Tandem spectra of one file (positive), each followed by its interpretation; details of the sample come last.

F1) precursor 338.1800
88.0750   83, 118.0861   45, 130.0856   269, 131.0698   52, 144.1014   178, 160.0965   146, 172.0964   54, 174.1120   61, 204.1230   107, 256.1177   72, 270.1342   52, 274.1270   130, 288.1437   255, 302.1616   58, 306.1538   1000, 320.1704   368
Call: C14H28NO8+; most likely C14H27NO8 as [M+H]+. No structure assigned. Confidence 0.94. Retention time: 37 s.
Annotated peaks: m/z 306.1538 C13H24NO7+ (loss of CH4O) | m/z 288.1437 C13H22NO6+ (loss of CH6O2) | m/z 274.1270 C12H20NO6+ (loss of C2H8O2) | m/z 256.1177 C12H18NO5+ (loss of C2H10O3) | m/z 204.1230 C9H18NO4+ | m/z 174.1120 C8H16NO3+ | m/z 172.0964 C8H14NO3+ | m/z 160.0965 C7H14NO3+ | m/z 144.1014 C7H14NO2+ | m/z 131.0698 C6H11O3+ | m/z 130.0856 C6H12NO2+ | m/z 118.0861 C5H12NO2+ | m/z 88.0750 C4H10NO+

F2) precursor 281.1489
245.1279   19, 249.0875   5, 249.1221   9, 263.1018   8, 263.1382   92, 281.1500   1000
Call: C14H21N2O4+; most likely C14H20N2O4 as [M+H]+. No structure assigned. Confidence 0.82. Retention time: 38 s.
Annotated peaks: m/z 281.1500 precursor | m/z 263.1382 C14H19N2O3+ (loss of H2O) | m/z 249.1221 C13H17N2O3+ (loss of CH4O) | m/z 245.1279 C14H17N2O2+ (loss of 2 H2O)

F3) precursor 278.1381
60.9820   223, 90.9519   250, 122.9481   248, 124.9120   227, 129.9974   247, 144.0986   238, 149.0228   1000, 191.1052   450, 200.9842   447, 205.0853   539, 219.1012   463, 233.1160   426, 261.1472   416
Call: Composition C15H20NO4+; not identified further. Confidence 0.92. Retention time: 48 s.
Annotated peaks: m/z 233.1160 C14H17O3+ (loss of CH3NO) | m/z 219.1012 C13H15O3+ (loss of C2H5NO) | m/z 205.0853 C12H13O3+ (loss of C3H7NO) | m/z 191.1052 C12H15O2+ (loss of C3H5NO2) | m/z 149.0228 C8H5O3+

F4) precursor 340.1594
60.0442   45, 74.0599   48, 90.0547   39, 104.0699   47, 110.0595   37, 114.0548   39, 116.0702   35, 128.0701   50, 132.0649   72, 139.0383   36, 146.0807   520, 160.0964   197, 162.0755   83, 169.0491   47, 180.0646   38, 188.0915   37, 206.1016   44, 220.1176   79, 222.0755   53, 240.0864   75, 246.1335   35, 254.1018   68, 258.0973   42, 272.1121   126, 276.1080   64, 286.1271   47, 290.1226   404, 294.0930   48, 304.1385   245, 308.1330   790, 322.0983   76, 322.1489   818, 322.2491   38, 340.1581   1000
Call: C13H26NO9+; most likely C13H25NO9 as [M+H]+. No structure assigned. Confidence 0.99. Retention time: 51 s.
Chance of each structure for C13H25NO9 [M+H]+: Camiglibose, COC1OC(CN2CC(O)C(O)C(O)C2CO)C(O)C(O)C1O (0.34) | OCC1NC(CC2OC(CO)C(O)C(O)C2O)C(O)C(O)C1O (0.05) | COC1OC(C)C(NC2OC(CO)C(O)C(O)C2O)C(O)C1O (0.04) | not listed (0.57)
Annotated peaks: m/z 340.1581 precursor | m/z 322.1489 C13H24NO8+ (loss of H2O) | m/z 308.1330 C12H22NO8+ (loss of CH4O) | m/z 304.1385 C13H22NO7+ (loss of 2 H2O) | m/z 290.1226 C12H20NO7+ (loss of CH6O2) | m/z 286.1271 C13H20NO6+ (loss of 3 H2O) | m/z 272.1121 C12H18NO6+ (loss of CH8O3) | m/z 254.1018 C12H16NO5+ (loss of CH10O4) | m/z 246.1335 C11H20NO5+ (loss of C2H6O4) | m/z 240.0864 C11H14NO5+ | m/z 222.0755 C11H12NO4+ | m/z 220.1176 C9H18NO5+ | m/z 206.1016 C8H16NO5+ | m/z 188.0915 C8H14NO4+ | m/z 180.0646 C9H10NO3+ | m/z 169.0491 C8H9O4+ | m/z 162.0755 C6H12NO4+ | m/z 160.0964 C7H14NO3+ | m/z 146.0807 C6H12NO3+ | m/z 139.0383 C7H7O3+ | m/z 132.0649 C5H10NO3+ | m/z 128.0701 C6H10NO2+ | m/z 116.0702 C5H10NO2+ | m/z 114.0548 C5H8NO2+ | m/z 110.0595 C6H8NO+ | m/z 104.0699 C4H10NO2+ | m/z 90.0547 C3H8NO2+ | m/z 74.0599 C3H8NO+ | m/z 60.0442 C2H6NO+

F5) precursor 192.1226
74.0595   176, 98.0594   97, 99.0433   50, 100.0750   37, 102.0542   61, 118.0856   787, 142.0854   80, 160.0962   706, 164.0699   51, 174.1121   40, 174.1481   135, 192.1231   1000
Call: Composition C8H18NO4+; not identified further. Confidence 1.00. Retention time: 51 s.
Annotated peaks: m/z 192.1231 precursor | m/z 174.1121 C8H16NO3+ (loss of H2O) | m/z 160.0962 C7H14NO3+ (loss of CH4O) | m/z 142.0854 C7H12NO2+ (loss of CH6O2) | m/z 118.0856 C5H12NO2+ (loss of C3H6O2) | m/z 102.0542 C4H8NO2+ (loss of C4H10O2) | m/z 100.0750 C5H10NO+ (loss of C3H8O3) | m/z 99.0433 C5H7O2+ (loss of C3H11NO2) | m/z 98.0594 C5H8NO+ (loss of C3H10O3) | m/z 74.0595 C3H8NO+

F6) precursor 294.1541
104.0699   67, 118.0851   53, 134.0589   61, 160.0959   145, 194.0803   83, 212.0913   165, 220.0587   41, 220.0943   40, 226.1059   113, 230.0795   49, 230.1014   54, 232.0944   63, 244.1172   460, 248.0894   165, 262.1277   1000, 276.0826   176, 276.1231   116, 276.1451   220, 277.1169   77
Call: C12H24NO7+; most likely C12H23NO7 as [M+H]+. No structure assigned. Confidence 0.84. Retention time: 64 s.
Chance of each structure for C12H23NO7 [M+H]+: COC1OC(C)C(NC(=O)C(O)CCO)C(O)C1OC (0.08) | COC1OC(CO)C(O)C(O)C1CC1NCC(O)C1O (0.07) | not listed (0.85)
Annotated peaks: m/z 262.1277 C11H20NO6+ (loss of CH4O) | m/z 244.1172 C11H18NO5+ (loss of CH6O2) | m/z 230.1014 C10H16NO5+ (loss of C2H8O2) | m/z 226.1059 C11H16NO4+ (loss of CH8O3) | m/z 212.0913 C10H14NO4+ (loss of C2H10O3) | m/z 194.0803 C10H12NO3+ | m/z 160.0959 C7H14NO3+ | m/z 134.0589 C8H8NO+ | m/z 118.0851 C5H12NO2+ | m/z 104.0699 C4H10NO2+

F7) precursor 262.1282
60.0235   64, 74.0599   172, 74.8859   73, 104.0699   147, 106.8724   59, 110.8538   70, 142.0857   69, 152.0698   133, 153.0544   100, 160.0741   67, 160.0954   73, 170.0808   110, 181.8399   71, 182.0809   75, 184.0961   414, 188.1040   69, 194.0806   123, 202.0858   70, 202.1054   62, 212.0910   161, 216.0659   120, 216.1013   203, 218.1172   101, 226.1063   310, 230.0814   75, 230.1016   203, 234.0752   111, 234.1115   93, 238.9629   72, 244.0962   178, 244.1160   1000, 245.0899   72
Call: Composition C11H20NO6+; not identified further. Confidence 0.98. Retention time: 65 s.
Annotated peaks: m/z 244.1160 C11H18NO5+ (loss of H2O) | m/z 230.1016 C10H16NO5+ (loss of CH4O) | m/z 226.1063 C11H16NO4+ (loss of 2 H2O) | m/z 212.0910 C10H14NO4+ (loss of CH6O2) | m/z 194.0806 C10H12NO3+ (loss of CH8O3) | m/z 184.0961 C9H14NO3+ (loss of C2H6O3) | m/z 182.0809 C9H12NO3+ (loss of C2H8O3) | m/z 170.0808 C8H12NO3+ (loss of C3H8O3) | m/z 160.0954 C7H14NO3+ | m/z 160.0741 C10H10NO+ | m/z 153.0544 C8H9O3+ | m/z 152.0698 C8H10NO2+ | m/z 142.0857 C7H12NO2+ | m/z 104.0699 C4H10NO2+ | m/z 74.0599 C3H8NO+

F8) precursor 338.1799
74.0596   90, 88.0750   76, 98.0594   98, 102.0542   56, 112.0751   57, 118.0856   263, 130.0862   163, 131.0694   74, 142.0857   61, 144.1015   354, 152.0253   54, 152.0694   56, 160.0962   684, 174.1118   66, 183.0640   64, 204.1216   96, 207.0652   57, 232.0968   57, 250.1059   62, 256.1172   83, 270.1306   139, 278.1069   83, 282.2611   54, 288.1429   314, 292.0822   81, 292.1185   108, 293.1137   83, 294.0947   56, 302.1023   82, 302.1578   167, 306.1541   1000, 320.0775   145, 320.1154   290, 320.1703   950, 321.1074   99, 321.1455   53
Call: C14H28NO8+; most likely C14H27NO8 as [M+H]+. No structure assigned. Confidence 0.94. Retention time: 67 s.
Annotated peaks: m/z 320.1703 C14H26NO7+ (loss of H2O) | m/z 306.1541 C13H24NO7+ (loss of CH4O) | m/z 302.1578 C14H24NO6+ (loss of 2 H2O) | m/z 288.1429 C13H22NO6+ (loss of CH6O2) | m/z 256.1172 C12H18NO5+ (loss of C2H10O3) | m/z 250.1059 C13H16NO4+ (loss of CH12O4) | m/z 207.0652 C11H11O4+ | m/z 204.1216 C9H18NO4+ | m/z 183.0640 C9H11O4+ | m/z 174.1118 C8H16NO3+ | m/z 160.0962 C7H14NO3+ | m/z 152.0694 C8H10NO2+ | m/z 144.1015 C7H14NO2+ | m/z 142.0857 C7H12NO2+ | m/z 131.0694 C6H11O3+ | m/z 130.0862 C6H12NO2+ | m/z 118.0856 C5H12NO2+ | m/z 112.0751 C6H10NO+ | m/z 102.0542 C4H8NO2+ | m/z 98.0594 C5H8NO+ | m/z 88.0750 C4H10NO+ | m/z 74.0596 C3H8NO+

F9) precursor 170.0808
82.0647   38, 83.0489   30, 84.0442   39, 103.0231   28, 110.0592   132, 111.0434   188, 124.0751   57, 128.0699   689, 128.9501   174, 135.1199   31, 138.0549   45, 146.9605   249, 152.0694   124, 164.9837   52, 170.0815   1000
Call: Composition C8H12NO3+; not identified further. Confidence 1.00. Retention time: 75 s.
Annotated peaks: m/z 170.0815 precursor | m/z 152.0694 C8H10NO2+ (loss of H2O) | m/z 138.0549 C7H8NO2+ (loss of CH4O) | m/z 128.0699 C6H10NO2+ (loss of C2H2O) | m/z 124.0751 C7H10NO+ (loss of CH2O2) | m/z 111.0434 C6H7O2+ (loss of C2H5NO) | m/z 110.0592 C6H8NO+ (loss of C2H4O2) | m/z 84.0442 C4H6NO+ (loss of C4H6O2) | m/z 83.0489 C5H7O+ (loss of C3H5NO2) | m/z 82.0647 C5H8N+ (loss of C3H4O3)

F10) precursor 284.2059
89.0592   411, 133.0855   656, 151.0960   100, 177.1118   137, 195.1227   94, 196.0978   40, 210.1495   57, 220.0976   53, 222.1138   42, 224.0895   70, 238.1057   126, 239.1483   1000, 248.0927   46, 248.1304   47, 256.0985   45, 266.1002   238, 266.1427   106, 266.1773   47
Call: C12H30NO6+; most likely C12H26O6 as [M+NH4]+. No structure assigned. Likely class: Organooxygen compounds. Confidence 0.91. Retention time: 135 s.
Chance of each structure for C12H26O6 [M+NH4]+: 3,6,9,12,15-Pentaoxaheptadecan-1-ol, CCOCCOCCOCCOCCOCCO (0.41) | not listed (0.59)
Annotated peaks: m/z 239.1483 C10H23O6+ (loss of C2H7N) | m/z 195.1227 C8H19O5+ (loss of C4H11NO) | m/z 151.0960 C6H15O4+ | m/z 133.0855 C6H13O3+ | m/z 89.0592 C4H9O2+

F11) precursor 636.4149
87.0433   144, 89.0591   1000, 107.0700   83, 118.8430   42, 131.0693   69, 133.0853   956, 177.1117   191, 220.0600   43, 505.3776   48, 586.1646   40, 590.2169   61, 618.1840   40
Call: C28H62NO14+; most likely C28H58O14 as [M+NH4]+. No structure assigned. Likely class: Organooxygen compounds. Confidence 0.90. Retention time: 246 s.
Chance of each structure for C28H58O14 [M+NH4]+: CCOCCOCCOCCOCCOCCOCCOCCOCCOCCOCCOCCOCCOCCO (0.19) | OCCOCCOCCOCCOCCOCCOCCCCOCCOCCOCCOCCOCCOCCO (in silico) (0.13) | not listed (0.68)
Annotated peaks: m/z 220.0600 C11H10NO4+ | m/z 177.1117 C8H17O4+ | m/z 133.0853 C6H13O3+ | m/z 131.0693 C6H11O3+ | m/z 107.0700 C4H11O3+ | m/z 89.0591 C4H9O2+ | m/z 87.0433 C4H7O2+

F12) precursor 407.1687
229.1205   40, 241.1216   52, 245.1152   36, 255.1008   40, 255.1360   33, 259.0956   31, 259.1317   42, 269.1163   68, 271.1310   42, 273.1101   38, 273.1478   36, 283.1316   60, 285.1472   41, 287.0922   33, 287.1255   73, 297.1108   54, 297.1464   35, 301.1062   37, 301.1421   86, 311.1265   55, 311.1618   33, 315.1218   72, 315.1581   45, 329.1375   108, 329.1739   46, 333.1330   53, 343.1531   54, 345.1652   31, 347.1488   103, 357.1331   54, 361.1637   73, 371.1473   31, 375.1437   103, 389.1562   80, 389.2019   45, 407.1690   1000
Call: Composition C21H27O8+; not identified further. Confidence 0.92. Retention time: 375 s.
Annotated peaks: m/z 407.1690 precursor | m/z 389.1562 C21H25O7+ (loss of H2O) | m/z 375.1437 C20H23O7+ (loss of CH4O) | m/z 371.1473 C21H23O6+ (loss of 2 H2O) | m/z 361.1637 C20H25O6+ (loss of CH2O2) | m/z 357.1331 C20H21O6+ (loss of CH6O2) | m/z 347.1488 C19H23O6+ (loss of C2H4O2) | m/z 343.1531 C20H23O5+ (loss of CH2O2 + H2O) | m/z 333.1330 C18H21O6+ (loss of C3H6O2) | m/z 329.1739 C20H25O4+ (loss of CH2O4) | m/z 329.1375 C19H21O5+ (loss of C2H6O3) | m/z 315.1581 C19H23O4+ (loss of C2H4O4) | m/z 315.1218 C18H19O5+ (loss of C3H8O3) | m/z 311.1618 C20H23O3+ (loss of CH4O5) | m/z 311.1265 C19H19O4+ (loss of C2H8O4) | m/z 301.1421 C18H21O4+ | m/z 301.1062 C17H17O5+ | m/z 297.1464 C19H21O3+ | m/z 297.1108 C18H17O4+ | m/z 287.1255 C17H19O4+ | m/z 285.1472 C18H21O3+ | m/z 283.1316 C18H19O3+ | m/z 273.1478 C17H21O3+ | m/z 273.1101 C16H17O4+ | m/z 271.1310 C17H19O3+ | m/z 269.1163 C17H17O3+ | m/z 259.1317 C16H19O3+ | m/z 259.0956 C15H15O4+ | m/z 255.1360 C17H19O2+ | m/z 255.1008 C16H15O3+ | m/z 245.1152 C15H17O3+ | m/z 241.1216 C16H17O2+ | m/z 229.1205 C15H17O2+

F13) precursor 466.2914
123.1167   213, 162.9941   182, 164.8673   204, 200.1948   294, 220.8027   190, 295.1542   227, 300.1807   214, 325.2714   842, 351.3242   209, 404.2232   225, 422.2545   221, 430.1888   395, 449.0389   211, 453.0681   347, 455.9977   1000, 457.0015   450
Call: [M+H]+ of LPE 17:1, C22H44NO7P (rule-based lipid annotation). The chain is known only by its carbons and double bonds. Retention time: 552 s.
Annotated peaks: m/z 325.2714 C20H37O3+ | m/z 123.1167 C9H15+

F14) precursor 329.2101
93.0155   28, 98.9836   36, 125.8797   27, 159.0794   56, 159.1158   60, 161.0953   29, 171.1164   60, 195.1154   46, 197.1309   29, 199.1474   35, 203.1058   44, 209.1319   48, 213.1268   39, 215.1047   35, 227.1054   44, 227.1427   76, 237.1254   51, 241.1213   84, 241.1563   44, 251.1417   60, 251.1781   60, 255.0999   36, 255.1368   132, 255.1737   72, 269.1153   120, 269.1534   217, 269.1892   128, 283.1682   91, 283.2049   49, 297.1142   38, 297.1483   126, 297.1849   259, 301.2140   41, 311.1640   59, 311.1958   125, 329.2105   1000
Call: Composition C21H29O3+; not identified further. Confidence 1.00. Retention time: 580 s.
Annotated peaks: m/z 329.2105 precursor | m/z 301.2140 C20H29O2+ (loss of CO) | m/z 297.1849 C20H25O2+ (loss of CH4O) | m/z 283.2049 C20H27O+ (loss of CH2O2) | m/z 283.1682 C19H23O2+ (loss of C2H6O) | m/z 269.1892 C19H25O+ (loss of C2H4O2) | m/z 269.1534 C18H21O2+ (loss of C3H8O) | m/z 255.1737 C18H23O+ (loss of C3H6O2) | m/z 255.1368 C17H19O2+ (loss of C4H10O) | m/z 251.1781 C19H23+ (loss of C2H6O3) | m/z 251.1417 C18H19O+ (loss of C3H10O2) | m/z 241.1213 C16H17O2+ (loss of C5H12O) | m/z 227.1427 C16H19O+ | m/z 227.1054 C15H15O2+ | m/z 213.1268 C15H17O+ | m/z 209.1319 C16H17+ | m/z 203.1058 C13H15O2+ | m/z 199.1474 C15H19+ | m/z 197.1309 C15H17+ | m/z 195.1154 C15H15+ | m/z 171.1164 C13H15+ | m/z 161.0953 C11H13O+ | m/z 159.1158 C12H15+ | m/z 159.0794 C11H11O+

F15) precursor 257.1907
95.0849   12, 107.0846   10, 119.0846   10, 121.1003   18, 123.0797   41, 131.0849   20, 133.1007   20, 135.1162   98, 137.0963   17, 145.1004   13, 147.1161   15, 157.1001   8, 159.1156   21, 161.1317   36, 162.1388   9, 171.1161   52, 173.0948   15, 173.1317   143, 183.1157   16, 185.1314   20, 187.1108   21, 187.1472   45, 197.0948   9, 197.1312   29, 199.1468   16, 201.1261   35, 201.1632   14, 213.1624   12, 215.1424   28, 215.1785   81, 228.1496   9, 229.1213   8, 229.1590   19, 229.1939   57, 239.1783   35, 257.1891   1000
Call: Composition C18H25O+; not identified further. Confidence 1.00. Retention time: 598 s.
Annotated peaks: m/z 257.1891 precursor | m/z 239.1783 C18H23+ (loss of H2O) | m/z 229.1939 C17H25+ (loss of CO) | m/z 215.1785 C16H23+ (loss of C2H2O) | m/z 215.1424 C15H19O+ (loss of C3H6) | m/z 213.1624 C16H21+ (loss of C2H4O) | m/z 201.1632 C15H21+ (loss of C3H4O) | m/z 201.1261 C14H17O+ (loss of C4H8) | m/z 199.1468 C15H19+ (loss of C3H6O) | m/z 197.1312 C15H17+ (loss of C3H8O) | m/z 187.1472 C14H19+ (loss of C4H6O) | m/z 187.1108 C13H15O+ (loss of C5H10) | m/z 185.1314 C14H17+ (loss of C4H8O) | m/z 183.1157 C14H15+ (loss of C4H10O) | m/z 173.1317 C13H17+ (loss of C5H8O) | m/z 173.0948 C12H13O+ (loss of C6H12) | m/z 171.1161 C13H15+ (loss of C5H10O) | m/z 161.1317 C12H17+ (loss of C6H8O) | m/z 159.1156 C12H15+ (loss of C6H10O) | m/z 157.1001 C12H13+ | m/z 147.1161 C11H15+ | m/z 145.1004 C11H13+ | m/z 137.0963 C9H13O+ | m/z 135.1162 C10H15+ | m/z 133.1007 C10H13+ | m/z 131.0849 C10H11+ | m/z 123.0797 C8H11O+ | m/z 121.1003 C9H13+ | m/z 119.0846 C9H11+ | m/z 107.0846 C8H11+ | m/z 95.0849 C7H11+

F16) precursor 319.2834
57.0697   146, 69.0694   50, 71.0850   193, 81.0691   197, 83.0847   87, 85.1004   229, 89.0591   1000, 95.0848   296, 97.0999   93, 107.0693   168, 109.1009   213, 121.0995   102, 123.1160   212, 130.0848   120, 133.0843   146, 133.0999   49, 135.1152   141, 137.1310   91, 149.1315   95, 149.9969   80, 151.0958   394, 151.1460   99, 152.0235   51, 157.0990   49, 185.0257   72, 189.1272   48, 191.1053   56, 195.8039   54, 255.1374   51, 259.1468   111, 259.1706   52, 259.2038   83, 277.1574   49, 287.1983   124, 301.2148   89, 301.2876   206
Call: C18H39O4+; most likely C18H38O4 as [M+H]+. No structure assigned. Confidence 0.94. Retention time: 618 s.
Chance of each structure for C18H38O4 [M+H]+: Triethylene Glycol Monododecyl Ether, CCCCCCCCCCCCOCCOCCOCCO (0.20) | not listed (0.80)
Annotated peaks: m/z 151.0958 C6H15O4+ | m/z 149.1315 C11H17+ | m/z 137.1310 C10H17+ | m/z 133.0999 C10H13+ | m/z 123.1160 C9H15+ | m/z 109.1009 C8H13+ | m/z 107.0693 C4H11O3+ | m/z 97.0999 C7H13+ | m/z 95.0848 C7H11+ | m/z 85.1004 C6H13+ | m/z 83.0847 C6H11+ | m/z 81.0691 C6H9+ | m/z 71.0850 C5H11+ | m/z 69.0694 C5H9+ | m/z 57.0697 C4H9+

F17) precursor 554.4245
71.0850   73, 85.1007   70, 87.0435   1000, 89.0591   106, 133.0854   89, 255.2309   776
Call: C28H60NO9+; most likely C28H56O9 as [M+NH4]+. No structure assigned. Likely class: Carboxylic acids and derivatives. Confidence 0.95. Retention time: 629 s.
Chance of each structure for C28H56O9 [M+NH4]+: CCCCCCCCCCCCOCCOCCOCCOCCOCCOCCOCCOC(C)=O (0.51) | not listed (0.49)
Annotated peaks: m/z 255.2309 C16H31O2+ | m/z 133.0854 C6H13O3+ | m/z 89.0591 C4H9O2+ | m/z 87.0435 C4H7O2+ | m/z 85.1007 C6H13+ | m/z 71.0850 C5H11+

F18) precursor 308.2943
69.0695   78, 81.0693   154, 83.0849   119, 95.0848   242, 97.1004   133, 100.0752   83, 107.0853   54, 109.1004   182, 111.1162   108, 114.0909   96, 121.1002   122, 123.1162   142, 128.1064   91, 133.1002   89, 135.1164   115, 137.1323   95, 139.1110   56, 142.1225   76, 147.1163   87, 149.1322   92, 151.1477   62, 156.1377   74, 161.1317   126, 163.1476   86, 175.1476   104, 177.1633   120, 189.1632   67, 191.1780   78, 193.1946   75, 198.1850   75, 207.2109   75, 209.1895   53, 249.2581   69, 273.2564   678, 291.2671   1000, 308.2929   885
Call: Composition C20H38NO+; not identified further. Confidence 0.99. Retention time: 676 s.
Annotated peaks: m/z 308.2929 precursor | m/z 291.2671 C20H35O+ (loss of NH3) | m/z 273.2564 C20H33+ (loss of H2O + NH3) | m/z 209.1895 C14H25O+ (loss of C6H13N) | m/z 198.1850 C12H24NO+ | m/z 193.1946 C14H25+ | m/z 191.1780 C14H23+ | m/z 177.1633 C13H21+ | m/z 163.1476 C12H19+ | m/z 161.1317 C12H17+ | m/z 156.1377 C9H18NO+ | m/z 151.1477 C11H19+ | m/z 149.1322 C11H17+ | m/z 147.1163 C11H15+ | m/z 142.1225 C8H16NO+ | m/z 139.1110 C9H15O+ | m/z 137.1323 C10H17+ | m/z 135.1164 C10H15+ | m/z 133.1002 C10H13+ | m/z 128.1064 C7H14NO+ | m/z 123.1162 C9H15+ | m/z 121.1002 C9H13+ | m/z 114.0909 C6H12NO+ | m/z 111.1162 C8H15+ | m/z 109.1004 C8H13+ | m/z 107.0853 C8H11+ | m/z 100.0752 C5H10NO+ | m/z 97.1004 C7H13+ | m/z 95.0848 C7H11+ | m/z 83.0849 C6H11+ | m/z 81.0693 C6H9+ | m/z 69.0695 C5H9+

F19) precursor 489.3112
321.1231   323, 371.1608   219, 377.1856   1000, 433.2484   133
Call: C29H46O4P+; most likely C29H45O4P as [M+H]+. No structure assigned. Confidence 0.91. Retention time: 691 s.
Chance of each structure for C29H45O4P [M+H]+: bis(2,4-ditert-butylphenyl) methyl phosphate, COP(=O)(Oc1ccc(C(C)(C)C)cc1C(C)(C)C)Oc1ccc(C(C)(C)C)cc1C(C)(C)C (0.37) | not listed (0.63)
Annotated peaks: m/z 433.2484 C25H38O4P+ (loss of C4H8) | m/z 377.1856 C21H30O4P+ | m/z 321.1231 C17H22O4P+

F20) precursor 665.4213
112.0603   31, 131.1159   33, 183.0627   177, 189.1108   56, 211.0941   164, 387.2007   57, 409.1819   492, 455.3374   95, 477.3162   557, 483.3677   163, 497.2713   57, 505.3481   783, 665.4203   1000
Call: C35H62NaO10+; most likely C35H62O10 as [M+Na]+. No structure assigned. Confidence 0.98. Retention time: 706 s.
Annotated peaks: m/z 665.4203 precursor | m/z 483.3677 C28H51O6+ | m/z 477.3162 C26H46NaO6+ | m/z 409.1819 C19H30NaO8+ | m/z 387.2007 C19H31O8+ | m/z 211.0941 C9H16NaO4+ | m/z 189.1108 C9H17O4+ | m/z 183.0627 C7H12NaO4+

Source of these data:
Source given for the study: environmental samples
MS platform: Q Exactive
Material: deep seawater dissolved organic matter
Setting: Eastern Tropical North Pacific, deep water (>500 m)
Title: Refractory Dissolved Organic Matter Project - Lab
Keywords: dissolved organic matter
